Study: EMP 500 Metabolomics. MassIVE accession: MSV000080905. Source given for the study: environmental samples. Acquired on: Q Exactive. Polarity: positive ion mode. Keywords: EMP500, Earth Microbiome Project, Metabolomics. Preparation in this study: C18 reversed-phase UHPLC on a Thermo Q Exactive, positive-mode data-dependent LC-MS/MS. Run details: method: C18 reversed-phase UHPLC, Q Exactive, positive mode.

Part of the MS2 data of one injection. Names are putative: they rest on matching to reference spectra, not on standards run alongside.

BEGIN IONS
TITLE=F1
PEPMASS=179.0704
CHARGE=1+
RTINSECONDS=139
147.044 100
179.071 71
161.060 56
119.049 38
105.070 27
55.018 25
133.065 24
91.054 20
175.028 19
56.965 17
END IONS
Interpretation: C10H10O3, [M+H]+: Coniferyl aldehyde or an isomer (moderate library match). COc1cc(C=CC=O)ccc1O. Class: Phenols.
Peak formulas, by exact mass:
m/z 179.071 C10H11O3+ (precursor)
m/z 161.060 C10H9O2+ loss of H2O
m/z 147.044 C9H7O2+ loss of CH4O
m/z 133.065 C9H9O+ loss of CH2O2
m/z 119.049 C8H7O+ loss of C2H4O2
m/z 105.070 C8H9+ loss of C2H2O3
m/z 91.054 C7H7+ loss of C3H4O3
m/z 55.018 C3H3O+

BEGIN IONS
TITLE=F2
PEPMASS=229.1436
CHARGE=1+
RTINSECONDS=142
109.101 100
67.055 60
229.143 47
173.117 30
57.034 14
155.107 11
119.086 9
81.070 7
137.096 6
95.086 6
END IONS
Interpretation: C12H21O4+; most likely C12H20O4 as [M+H]+. No structure assigned. (p = 0.96).
Peak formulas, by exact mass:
m/z 229.143 C12H21O4+ (precursor)
m/z 173.117 C9H17O3+ loss of C3H4O
m/z 155.107 C9H15O2+ loss of C3H6O2
m/z 137.096 C9H13O+ loss of C3H8O3
m/z 119.086 C9H11+
m/z 109.101 C8H13+
m/z 95.086 C7H11+
m/z 81.070 C6H9+
m/z 67.055 C5H7+
m/z 57.034 C3H5O+

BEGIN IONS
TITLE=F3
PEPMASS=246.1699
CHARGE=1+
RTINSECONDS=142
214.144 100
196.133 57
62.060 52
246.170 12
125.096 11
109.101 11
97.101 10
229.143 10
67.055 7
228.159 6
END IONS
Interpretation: Ion formula C12H24NO4+; adduct and structure open. (p = 1.00).
Peak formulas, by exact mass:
m/z 246.170 C12H24NO4+ (precursor)
m/z 229.143 C12H21O4+ loss of NH3
m/z 228.159 C12H22NO3+ loss of H2O
m/z 214.144 C11H20NO3+ loss of CH4O
m/z 196.133 C11H18NO2+ loss of CH6O2
m/z 125.096 C8H13O+
m/z 109.101 C8H13+
m/z 97.101 C7H13+
m/z 67.055 C5H7+
m/z 62.060 C2H8NO+

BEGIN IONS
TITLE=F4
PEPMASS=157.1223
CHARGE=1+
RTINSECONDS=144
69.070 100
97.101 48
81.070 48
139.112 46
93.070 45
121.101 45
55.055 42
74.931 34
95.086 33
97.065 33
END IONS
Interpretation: Ion formula C9H17O2+; adduct and structure open. Likely class: Lactones. (p = 1.00).
Peak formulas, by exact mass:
m/z 139.112 C9H15O+ loss of H2O
m/z 121.101 C9H13+ loss of 2 H2O
m/z 97.101 C7H13+ loss of C2H4O2
m/z 97.065 C6H9O+ loss of C3H8O
m/z 95.086 C7H11+ loss of C2H6O2
m/z 93.070 C7H9+ loss of C2H8O2
m/z 81.070 C6H9+ loss of C3H8O2
m/z 69.070 C5H9+ loss of C4H8O2
m/z 55.055 C4H7+

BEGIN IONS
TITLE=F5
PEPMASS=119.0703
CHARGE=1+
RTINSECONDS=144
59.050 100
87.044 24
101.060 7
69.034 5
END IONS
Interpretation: C5H11O3+; most likely C5H10O3 as [M+H]+. No structure assigned. (p = 1.00).
Peak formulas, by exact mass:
m/z 101.060 C5H9O2+ loss of H2O
m/z 87.044 C4H7O2+ loss of CH4O
m/z 69.034 C4H5O+ loss of CH6O2
m/z 59.050 C3H7O+ loss of C2H4O2
Candidates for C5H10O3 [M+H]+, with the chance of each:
COC(=O)CC(C)O: 35%
3-hydroxypentanoic acid, CCC(O)CC(=O)O: 10%
3-methoxybutanoic acid, COC(C)CC(=O)O: 5%
not listed: 50%

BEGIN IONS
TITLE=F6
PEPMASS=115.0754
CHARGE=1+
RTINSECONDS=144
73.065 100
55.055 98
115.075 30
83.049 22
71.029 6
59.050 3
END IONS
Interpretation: Ion formula C6H11O2+; adduct and structure open. (p = 1.00).
Peak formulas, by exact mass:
m/z 115.075 C6H11O2+ (precursor)
m/z 83.049 C5H7O+ loss of CH4O
m/z 73.065 C4H9O+ loss of C2H2O
m/z 55.055 C4H7+ loss of C2H4O2

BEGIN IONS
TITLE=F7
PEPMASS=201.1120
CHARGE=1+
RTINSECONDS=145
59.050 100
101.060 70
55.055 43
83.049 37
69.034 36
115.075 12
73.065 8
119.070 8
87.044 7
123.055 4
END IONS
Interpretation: Ion formula C10H17O4+; adduct and structure open. (p = 1.00).
Peak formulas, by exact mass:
m/z 119.070 C5H11O3+ loss of C5H6O
m/z 115.075 C6H11O2+ loss of C4H6O2
m/z 101.060 C5H9O2+
m/z 87.044 C4H7O2+
m/z 83.049 C5H7O+
m/z 73.065 C4H9O+
m/z 69.034 C4H5O+
m/z 59.050 C3H7O+
m/z 55.055 C4H7+

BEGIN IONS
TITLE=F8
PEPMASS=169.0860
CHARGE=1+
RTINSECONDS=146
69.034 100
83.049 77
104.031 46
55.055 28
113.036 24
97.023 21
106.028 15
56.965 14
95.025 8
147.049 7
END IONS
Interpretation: Ion formula C9H13O3+; adduct and structure open. Another ion of the same compound would help confirm this. (p = 0.98).
Peak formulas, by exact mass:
m/z 83.049 C5H7O+ loss of C4H6O2
m/z 69.034 C4H5O+
m/z 55.055 C4H7+

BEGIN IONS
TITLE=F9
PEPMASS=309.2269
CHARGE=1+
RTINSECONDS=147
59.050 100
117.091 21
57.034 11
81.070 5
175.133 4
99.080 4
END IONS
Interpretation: C15H33O6+; most likely C15H32O6 as [M+H]+. No structure assigned. Likely class: Organooxygen compounds. (p = 0.95).
Peak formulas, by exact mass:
m/z 175.133 C9H19O3+
m/z 117.091 C6H13O2+
m/z 81.070 C6H9+
m/z 59.050 C3H7O+
m/z 57.034 C3H5O+
Candidates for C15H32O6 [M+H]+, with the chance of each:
PPG (5), CC(O)COC(C)COC(C)COC(C)COC(C)CO: 28%
CC(O)COCC(C)OC(C)COCC(C)OC(C)CO: 8%
CC(O)COC(C)COCC(C)OCC(C)OCC(C)O: 4%
OCCCOCCCOCCCOCCCOCCCO: 3%
not listed: 57%

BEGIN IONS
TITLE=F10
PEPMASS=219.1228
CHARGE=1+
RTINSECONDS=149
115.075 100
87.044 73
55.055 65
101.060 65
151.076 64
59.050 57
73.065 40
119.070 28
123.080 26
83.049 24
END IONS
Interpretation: C10H19O5+; most likely C10H18O5 as [M+H]+. No structure assigned. (p = 0.95).
Peak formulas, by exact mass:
m/z 151.076 C9H11O2+ loss of CH8O3
m/z 123.080 C8H11O+ loss of C2H8O4
m/z 119.070 C5H11O3+
m/z 115.075 C6H11O2+
m/z 101.060 C5H9O2+
m/z 87.044 C4H7O2+
m/z 83.049 C5H7O+
m/z 73.065 C4H9O+
m/z 59.050 C3H7O+
m/z 55.055 C4H7+
Candidates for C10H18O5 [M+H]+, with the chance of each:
3-(3-hydroxypentanoyloxy)pentanoic acid, CCC(O)CC(=O)OC(CC)CC(=O)O: 4%
methyl 3-(3-hydroxybutanoyloxy)pentanoate, CCC(CC(=O)OC)OC(=O)CC(C)O: 4%
3-(3-hydroxyhexanoyloxy)butanoic acid, CCCC(O)CC(=O)OC(C)CC(=O)O: 4%
not listed: 88%

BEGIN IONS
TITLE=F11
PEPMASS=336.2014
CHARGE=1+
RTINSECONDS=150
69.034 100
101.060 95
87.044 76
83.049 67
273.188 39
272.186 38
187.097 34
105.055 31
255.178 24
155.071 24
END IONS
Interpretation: Ion formula C15H30NO7+; adduct and structure open. (p = 1.00).
Peak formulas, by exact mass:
m/z 272.186 C14H26NO4+ loss of CH2O2 + H2O
m/z 187.097 C9H15O4+
m/z 155.071 C8H11O3+
m/z 105.055 C4H9O3+
m/z 101.060 C5H9O2+
m/z 87.044 C4H7O2+
m/z 83.049 C5H7O+
m/z 69.034 C4H5O+

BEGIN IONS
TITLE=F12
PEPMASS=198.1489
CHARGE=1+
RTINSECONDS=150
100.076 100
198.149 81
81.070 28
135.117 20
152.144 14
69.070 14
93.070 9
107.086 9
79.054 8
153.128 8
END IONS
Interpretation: Ion formula C11H20NO2+; adduct and structure open. (p = 0.95).
Peak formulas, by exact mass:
m/z 198.149 C11H20NO2+ (precursor)
m/z 153.128 C10H17O+ loss of CH3NO
m/z 152.144 C10H18N+ loss of CH2O2
m/z 135.117 C10H15+ loss of CH5NO2
m/z 107.086 C8H11+ loss of C3H9NO2
m/z 100.076 C5H10NO+ loss of C6H10O
m/z 93.070 C7H9+
m/z 81.070 C6H9+
m/z 79.054 C6H7+
m/z 69.070 C5H9+

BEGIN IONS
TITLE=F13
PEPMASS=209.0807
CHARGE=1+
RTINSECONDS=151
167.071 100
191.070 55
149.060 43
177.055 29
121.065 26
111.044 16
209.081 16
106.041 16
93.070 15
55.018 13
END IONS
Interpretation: Ion formula C11H13O4+; adduct and structure open. (p = 1.00).
Peak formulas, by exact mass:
m/z 209.081 C11H13O4+ (precursor)
m/z 191.070 C11H11O3+ loss of H2O
m/z 177.055 C10H9O3+ loss of CH4O
m/z 167.071 C9H11O3+ loss of C2H2O
m/z 149.060 C9H9O2+ loss of C2H4O2
m/z 121.065 C8H9O+ loss of C3H4O3
m/z 111.044 C6H7O2+ loss of C5H6O2
m/z 106.041 C7H6O+•
m/z 93.070 C7H9+
m/z 55.018 C3H3O+

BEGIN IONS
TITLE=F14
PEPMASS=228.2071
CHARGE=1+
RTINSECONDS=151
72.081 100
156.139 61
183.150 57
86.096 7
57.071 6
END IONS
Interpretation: Ion formula C12H26N3O+; adduct and structure open. (p = 0.96).
Peak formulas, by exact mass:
m/z 183.150 C10H19N2O+ loss of C2H7N
m/z 156.139 C9H18NO+ loss of C3H8N2
m/z 86.096 C5H12N+
m/z 72.081 C4H10N+
m/z 57.071 C4H9+

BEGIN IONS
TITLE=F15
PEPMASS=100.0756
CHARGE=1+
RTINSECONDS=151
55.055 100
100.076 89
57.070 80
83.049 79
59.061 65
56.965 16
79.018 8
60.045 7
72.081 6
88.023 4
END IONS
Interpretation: Ion formula C5H10NO+; adduct and structure open. (p = 1.00) May be an in-source fragment of F12.
Peak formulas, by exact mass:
m/z 100.076 C5H10NO+ (precursor)
m/z 83.049 C5H7O+ loss of NH3
m/z 72.081 C4H10N+ loss of CO
m/z 60.045 C2H6NO+ loss of C3H4
m/z 57.070 C4H9+ loss of HNCO
m/z 55.055 C4H7+ loss of CH3NO

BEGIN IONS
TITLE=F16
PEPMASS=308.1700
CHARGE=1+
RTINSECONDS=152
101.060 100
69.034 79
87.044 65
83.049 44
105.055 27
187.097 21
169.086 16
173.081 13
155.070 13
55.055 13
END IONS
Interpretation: C13H26NO7+; most likely C13H22O7 as [M+NH4]+. No structure assigned. (p = 0.97).
Peak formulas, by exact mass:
m/z 187.097 C9H15O4+
m/z 173.081 C8H13O4+
m/z 169.086 C9H13O3+
m/z 155.070 C8H11O3+
m/z 105.055 C4H9O3+
m/z 101.060 C5H9O2+
m/z 87.044 C4H7O2+
m/z 83.049 C5H7O+
m/z 69.034 C4H5O+
m/z 55.055 C4H7+
Candidates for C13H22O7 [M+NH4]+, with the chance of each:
COC(=O)CC(C)OC(=O)CC(C)OC(=O)CC(C)O: 12%
3-[3-(4-hydroxybutanoyloxy)pentanoyloxy]butanoic acid, CCC(CC(=O)OC(C)CC(=O)O)OC(=O)CCCO: 4%
not listed: 84%

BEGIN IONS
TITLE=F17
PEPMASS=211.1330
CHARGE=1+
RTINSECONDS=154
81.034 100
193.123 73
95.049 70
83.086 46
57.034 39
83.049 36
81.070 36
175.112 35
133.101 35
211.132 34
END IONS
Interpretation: Ion formula C12H19O3+; adduct and structure open. (p = 1.00).
Peak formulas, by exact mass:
m/z 211.132 C12H19O3+ (precursor)
m/z 193.123 C12H17O2+ loss of H2O
m/z 175.112 C12H15O+ loss of 2 H2O
m/z 133.101 C10H13+ loss of C2H6O3
m/z 95.049 C6H7O+
m/z 83.086 C6H11+
m/z 83.049 C5H7O+
m/z 81.070 C6H9+
m/z 81.034 C5H5O+
m/z 57.034 C3H5O+

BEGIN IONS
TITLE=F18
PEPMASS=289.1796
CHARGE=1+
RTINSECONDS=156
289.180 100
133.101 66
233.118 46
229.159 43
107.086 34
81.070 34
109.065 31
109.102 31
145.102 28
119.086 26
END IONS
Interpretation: Ion formula C18H25O3+; adduct and structure open. (p = 0.99).
Peak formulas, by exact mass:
m/z 289.180 C18H25O3+ (precursor)
m/z 233.118 C14H17O3+ loss of C4H8
m/z 229.159 C16H21O+ loss of C2H4O2
m/z 145.102 C11H13+
m/z 133.101 C10H13+
m/z 119.086 C9H11+
m/z 109.102 C8H13+
m/z 109.065 C7H9O+
m/z 107.086 C8H11+
m/z 81.070 C6H9+

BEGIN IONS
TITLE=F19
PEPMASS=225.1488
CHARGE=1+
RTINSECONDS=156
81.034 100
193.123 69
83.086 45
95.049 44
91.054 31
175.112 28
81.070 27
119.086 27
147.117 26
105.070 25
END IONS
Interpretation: Ion formula C13H21O3+; adduct and structure open. (p = 1.00).
Peak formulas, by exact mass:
m/z 193.123 C12H17O2+ loss of CH4O
m/z 175.112 C12H15O+ loss of CH6O2
m/z 147.117 C11H15+ loss of C2H6O3
m/z 119.086 C9H11+
m/z 105.070 C8H9+
m/z 95.049 C6H7O+
m/z 91.054 C7H7+
m/z 83.086 C6H11+
m/z 81.070 C6H9+
m/z 81.034 C5H5O+

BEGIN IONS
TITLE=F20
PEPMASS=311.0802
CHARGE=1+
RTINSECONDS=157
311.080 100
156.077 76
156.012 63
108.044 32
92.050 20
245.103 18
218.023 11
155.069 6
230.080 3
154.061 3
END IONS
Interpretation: Level 2: Sulfadimethoxine | C12H14N4O4S | [M+H]+ | c1(OC)nc(NS(=O)(=O)c2ccc(N)cc2)cc(OC)n1 The isomer Sulfadoxine (COc1ncnc(NS(=O)(=O)c2ccc(N)cc2)c1OC) fits about as well.
Peak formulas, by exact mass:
m/z 311.080 C12H15N4O4S+ (precursor)
m/z 245.103 C12H13N4O2+ loss of H2O2S
m/z 218.023 C6H8N3O4S+ loss of C6H7N
m/z 156.077 C6H10N3O2+
m/z 156.012 C6H6NO2S+
m/z 154.061 C6H8N3O2+
m/z 108.044 C6H6NO+
m/z 92.050 C6H6N+

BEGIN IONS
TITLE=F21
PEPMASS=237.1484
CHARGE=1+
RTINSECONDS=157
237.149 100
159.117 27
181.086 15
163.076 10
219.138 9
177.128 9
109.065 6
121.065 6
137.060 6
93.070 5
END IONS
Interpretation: C14H21O3+; most likely C14H20O3 as [M+H]+. No structure assigned. (p = 0.89).
Peak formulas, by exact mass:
m/z 237.149 C14H21O3+ (precursor)
m/z 219.138 C14H19O2+ loss of H2O
m/z 181.086 C10H13O3+ loss of C4H8
m/z 177.128 C12H17O+ loss of C2H4O2
m/z 163.076 C10H11O2+ loss of C4H10O
m/z 159.117 C12H15+ loss of C2H6O3
m/z 137.060 C8H9O2+
m/z 121.065 C8H9O+
m/z 109.065 C7H9O+
m/z 93.070 C7H9+

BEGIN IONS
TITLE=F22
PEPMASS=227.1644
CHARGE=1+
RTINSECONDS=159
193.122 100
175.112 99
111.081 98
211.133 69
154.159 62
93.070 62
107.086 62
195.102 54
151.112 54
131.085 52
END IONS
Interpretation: C13H23O3+; most likely C13H22O3 as [M+H]+. No structure assigned. (p = 1.00).
Peak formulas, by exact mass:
m/z 211.133 C12H19O3+ loss of CH4
m/z 193.122 C12H17O2+ loss of CH6O
m/z 175.112 C12H15O+ loss of CH8O2
m/z 151.112 C10H15O+ loss of C3H8O2
m/z 131.085 C10H11+ loss of C3H12O3
m/z 111.081 C7H11O+
m/z 107.086 C8H11+
m/z 93.070 C7H9+
Candidates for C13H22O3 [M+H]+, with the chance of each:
Methyl dihydrojasmonate, CCCCCC1C(=O)CCC1CC(=O)OC: 46%
not listed: 54%

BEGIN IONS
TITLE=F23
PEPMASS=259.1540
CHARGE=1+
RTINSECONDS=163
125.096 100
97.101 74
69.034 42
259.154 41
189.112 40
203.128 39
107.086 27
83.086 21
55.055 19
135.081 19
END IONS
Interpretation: Ion formula C13H23O5+; adduct and structure open. (p = 1.00).
Peak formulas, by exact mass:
m/z 259.154 C13H23O5+ (precursor)
m/z 203.128 C10H19O4+ loss of C3H4O
m/z 189.112 C9H17O4+ loss of C4H6O
m/z 135.081 C9H11O+
m/z 125.096 C8H13O+
m/z 107.086 C8H11+
m/z 97.101 C7H13+
m/z 83.086 C6H11+
m/z 69.034 C4H5O+
m/z 55.055 C4H7+

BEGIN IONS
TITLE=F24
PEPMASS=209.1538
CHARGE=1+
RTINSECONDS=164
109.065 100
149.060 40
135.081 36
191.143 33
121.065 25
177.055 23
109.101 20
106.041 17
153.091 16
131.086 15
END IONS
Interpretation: Ion formula C13H21O2+; adduct and structure open. (p = 1.00).
Peak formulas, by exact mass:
m/z 191.143 C13H19O+ loss of H2O
m/z 153.091 C9H13O2+ loss of C4H8
m/z 135.081 C9H11O+ loss of C4H10O
m/z 131.086 C10H11+ loss of C3H10O2
m/z 121.065 C8H9O+ loss of C5H12O
m/z 109.101 C8H13+
m/z 109.065 C7H9O+
m/z 106.041 C7H6O+•

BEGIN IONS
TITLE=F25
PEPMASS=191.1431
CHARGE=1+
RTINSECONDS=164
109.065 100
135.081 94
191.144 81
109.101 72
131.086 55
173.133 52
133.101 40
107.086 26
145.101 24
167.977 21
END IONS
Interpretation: Ion formula C13H19O+; adduct and structure open. (p = 1.00) Co-elutes with F24, which gives this ion as a fragment: possibly formed in the source.
Peak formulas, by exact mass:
m/z 191.144 C13H19O+ (precursor)
m/z 173.133 C13H17+ loss of H2O
m/z 145.101 C11H13+ loss of C2H6O
m/z 135.081 C9H11O+ loss of C4H8
m/z 133.101 C10H13+ loss of C3H6O
m/z 131.086 C10H11+ loss of C3H8O
m/z 109.101 C8H13+ loss of C5H6O
m/z 109.065 C7H9O+ loss of C6H10
m/z 107.086 C8H11+ loss of C5H8O

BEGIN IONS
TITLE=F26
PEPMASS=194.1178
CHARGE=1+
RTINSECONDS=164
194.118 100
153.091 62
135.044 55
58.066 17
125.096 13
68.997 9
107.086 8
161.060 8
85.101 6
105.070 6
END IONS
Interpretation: Ion formula C11H16NO2+; adduct and structure open. (p = 0.99).
Peak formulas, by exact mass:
m/z 194.118 C11H16NO2+ (precursor)
m/z 153.091 C9H13O2+ loss of C2H3N
m/z 135.044 C8H7O2+ loss of C3H9N
m/z 125.096 C8H13O+ loss of C3H3NO
m/z 107.086 C8H11+ loss of C3H5NO2
m/z 105.070 C8H9+ loss of C3H7NO2
m/z 85.101 C6H13+
m/z 68.997 C3HO2+
m/z 58.066 C3H8N+

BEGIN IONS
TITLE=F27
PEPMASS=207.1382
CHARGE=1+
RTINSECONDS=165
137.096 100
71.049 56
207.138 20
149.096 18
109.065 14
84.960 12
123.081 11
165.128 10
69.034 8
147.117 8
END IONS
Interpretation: Ion formula C13H19O2+; adduct and structure open. (p = 1.00).
Peak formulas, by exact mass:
m/z 207.138 C13H19O2+ (precursor)
m/z 165.128 C11H17O+ loss of C2H2O
m/z 149.096 C10H13O+ loss of C3H6O
m/z 147.117 C11H15+ loss of C2H4O2
m/z 137.096 C9H13O+ loss of C4H6O
m/z 123.081 C8H11O+ loss of C5H8O
m/z 109.065 C7H9O+ loss of C6H10O
m/z 71.049 C4H7O+
m/z 69.034 C4H5O+

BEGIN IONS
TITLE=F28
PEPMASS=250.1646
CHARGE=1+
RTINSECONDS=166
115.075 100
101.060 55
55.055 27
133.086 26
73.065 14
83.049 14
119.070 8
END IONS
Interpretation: Ion formula C11H24NO5+; adduct and structure open. (p = 1.00).
Peak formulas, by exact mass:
m/z 133.086 C6H13O3+
m/z 119.070 C5H11O3+
m/z 115.075 C6H11O2+
m/z 101.060 C5H9O2+
m/z 83.049 C5H7O+
m/z 73.065 C4H9O+
m/z 55.055 C4H7+

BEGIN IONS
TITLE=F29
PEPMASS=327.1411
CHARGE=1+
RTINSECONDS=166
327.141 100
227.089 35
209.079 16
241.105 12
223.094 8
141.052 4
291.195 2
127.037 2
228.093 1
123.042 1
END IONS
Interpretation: C14H24NaO7+; most likely C14H24O7 as [M+Na]+. No structure assigned. (p = 0.99).
Peak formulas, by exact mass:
m/z 327.141 C14H24NaO7+ (precursor)
m/z 241.105 C10H18NaO5+ loss of C4H6O2
m/z 227.089 C9H16NaO5+
m/z 223.094 C10H16NaO4+
m/z 209.079 C9H14NaO4+
m/z 141.052 C5H10NaO3+
m/z 127.037 C4H8NaO3+

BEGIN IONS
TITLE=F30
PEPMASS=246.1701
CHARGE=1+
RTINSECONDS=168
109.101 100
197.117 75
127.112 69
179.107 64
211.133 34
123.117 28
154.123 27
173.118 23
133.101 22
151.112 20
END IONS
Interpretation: Ion formula C12H24NO4+; adduct and structure open. Likely class: Keto acids and derivatives. (p = 1.00).
Peak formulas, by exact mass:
m/z 211.133 C12H19O3+ loss of H2O + NH3
m/z 197.117 C11H17O3+ loss of CH7NO
m/z 179.107 C11H15O2+ loss of CH9NO2
m/z 173.118 C9H17O3+ loss of C3H7NO
m/z 154.123 C9H16NO+ loss of C3H8O3
m/z 151.112 C10H15O+ loss of C2H9NO3
m/z 133.101 C10H13+
m/z 127.112 C8H15O+
m/z 123.117 C9H15+
m/z 109.101 C8H13+

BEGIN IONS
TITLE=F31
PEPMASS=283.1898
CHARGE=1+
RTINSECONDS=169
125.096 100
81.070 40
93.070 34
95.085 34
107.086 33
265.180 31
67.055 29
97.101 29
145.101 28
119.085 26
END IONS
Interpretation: Ion formula C16H27O4+; adduct and structure open. (p = 0.99).
Peak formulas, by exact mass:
m/z 265.180 C16H25O3+ loss of H2O
m/z 145.101 C11H13+
m/z 125.096 C8H13O+
m/z 119.085 C9H11+
m/z 107.086 C8H11+
m/z 97.101 C7H13+
m/z 95.085 C7H11+
m/z 93.070 C7H9+
m/z 81.070 C6H9+
m/z 67.055 C5H7+

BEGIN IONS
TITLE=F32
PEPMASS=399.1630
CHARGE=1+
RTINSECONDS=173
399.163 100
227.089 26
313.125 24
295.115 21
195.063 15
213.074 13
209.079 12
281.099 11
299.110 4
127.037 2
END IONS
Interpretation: C17H28NaO9+; most likely C17H28O9 as [M+Na]+. No structure assigned. (p = 0.97).
Peak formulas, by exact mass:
m/z 399.163 C17H28NaO9+ (precursor)
m/z 313.125 C13H22NaO7+ loss of C4H6O2
m/z 299.110 C12H20NaO7+
m/z 295.115 C13H20NaO6+
m/z 281.099 C12H18NaO6+
m/z 227.089 C9H16NaO5+
m/z 213.074 C8H14NaO5+
m/z 209.079 C9H14NaO4+
m/z 195.063 C8H12NaO4+
m/z 127.037 C4H8NaO3+
Candidates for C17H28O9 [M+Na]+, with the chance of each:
COC(=O)CC(C)OC(=O)CC(C)OC(=O)CC(C)OC(=O)CC(C)O (in silico): 20%
not listed: 80%

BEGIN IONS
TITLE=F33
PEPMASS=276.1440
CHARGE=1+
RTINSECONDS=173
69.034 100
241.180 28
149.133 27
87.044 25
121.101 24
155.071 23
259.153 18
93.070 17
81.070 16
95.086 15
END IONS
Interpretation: C12H22NO6+; most likely C12H18O6 as [M+NH4]+. No structure assigned. (p = 0.97).
Peak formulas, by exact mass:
m/z 155.071 C8H11O3+
m/z 149.133 C11H17+
m/z 121.101 C9H13+
m/z 95.086 C7H11+
m/z 93.070 C7H9+
m/z 87.044 C4H7O2+
m/z 81.070 C6H9+
m/z 69.034 C4H5O+

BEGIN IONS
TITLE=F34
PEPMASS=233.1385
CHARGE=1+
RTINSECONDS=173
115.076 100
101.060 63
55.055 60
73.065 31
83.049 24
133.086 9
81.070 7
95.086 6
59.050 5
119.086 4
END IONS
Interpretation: C11H21O5+; most likely C11H20O5 as [M+H]+. No structure assigned. (p = 0.97).
Peak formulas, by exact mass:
m/z 133.086 C6H13O3+
m/z 115.076 C6H11O2+
m/z 101.060 C5H9O2+
m/z 95.086 C7H11+
m/z 83.049 C5H7O+
m/z 81.070 C6H9+
m/z 73.065 C4H9O+
m/z 59.050 C3H7O+
m/z 55.055 C4H7+

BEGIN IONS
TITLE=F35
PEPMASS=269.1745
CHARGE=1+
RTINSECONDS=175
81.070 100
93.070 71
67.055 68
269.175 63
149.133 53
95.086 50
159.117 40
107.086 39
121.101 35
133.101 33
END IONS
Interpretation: Ion formula C15H25O4+; adduct and structure open. (p = 1.00).
Peak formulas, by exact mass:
m/z 269.175 C15H25O4+ (precursor)
m/z 159.117 C12H15+
m/z 149.133 C11H17+
m/z 133.101 C10H13+
m/z 121.101 C9H13+
m/z 107.086 C8H11+
m/z 95.086 C7H11+
m/z 93.070 C7H9+
m/z 81.070 C6H9+
m/z 67.055 C5H7+

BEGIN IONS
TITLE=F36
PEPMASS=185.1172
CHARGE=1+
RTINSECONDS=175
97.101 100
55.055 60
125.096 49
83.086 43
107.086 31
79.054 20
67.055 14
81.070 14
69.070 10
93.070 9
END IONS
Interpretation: Level 3: related to the [M+H-H2O]+ ion of Azelaic acid, O=C(O)CCCCCCCC(=O)O, with +CH2 (+14.0157 Da). That gives C10H17O3+. Probably one more CH2 (methylated form or homolog); the site is not known. The scaffold is a hypothesis.
Peak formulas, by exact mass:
m/z 125.096 C8H13O+ loss of C2H4O2
m/z 107.086 C8H11+ loss of C2H6O3
m/z 97.101 C7H13+ loss of C3H4O3
m/z 93.070 C7H9+ loss of C3H8O3
m/z 83.086 C6H11+
m/z 81.070 C6H9+
m/z 79.054 C6H7+
m/z 69.070 C5H9+
m/z 67.055 C5H7+
m/z 55.055 C4H7+

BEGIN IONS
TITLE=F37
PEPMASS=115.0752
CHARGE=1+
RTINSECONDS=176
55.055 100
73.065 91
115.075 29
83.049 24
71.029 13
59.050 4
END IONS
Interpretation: Ion formula C6H11O2+; adduct and structure open. (p = 1.00).
Peak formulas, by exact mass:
m/z 115.075 C6H11O2+ (precursor)
m/z 83.049 C5H7O+ loss of CH4O
m/z 73.065 C4H9O+ loss of C2H2O
m/z 55.055 C4H7+ loss of C2H4O2

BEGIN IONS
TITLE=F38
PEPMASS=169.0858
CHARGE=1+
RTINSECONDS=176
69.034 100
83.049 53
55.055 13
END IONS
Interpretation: Ion formula C9H13O3+; adduct and structure open. (p = 1.00).
Peak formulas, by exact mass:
m/z 83.049 C5H7O+ loss of C4H6O2
m/z 69.034 C4H5O+
m/z 55.055 C4H7+
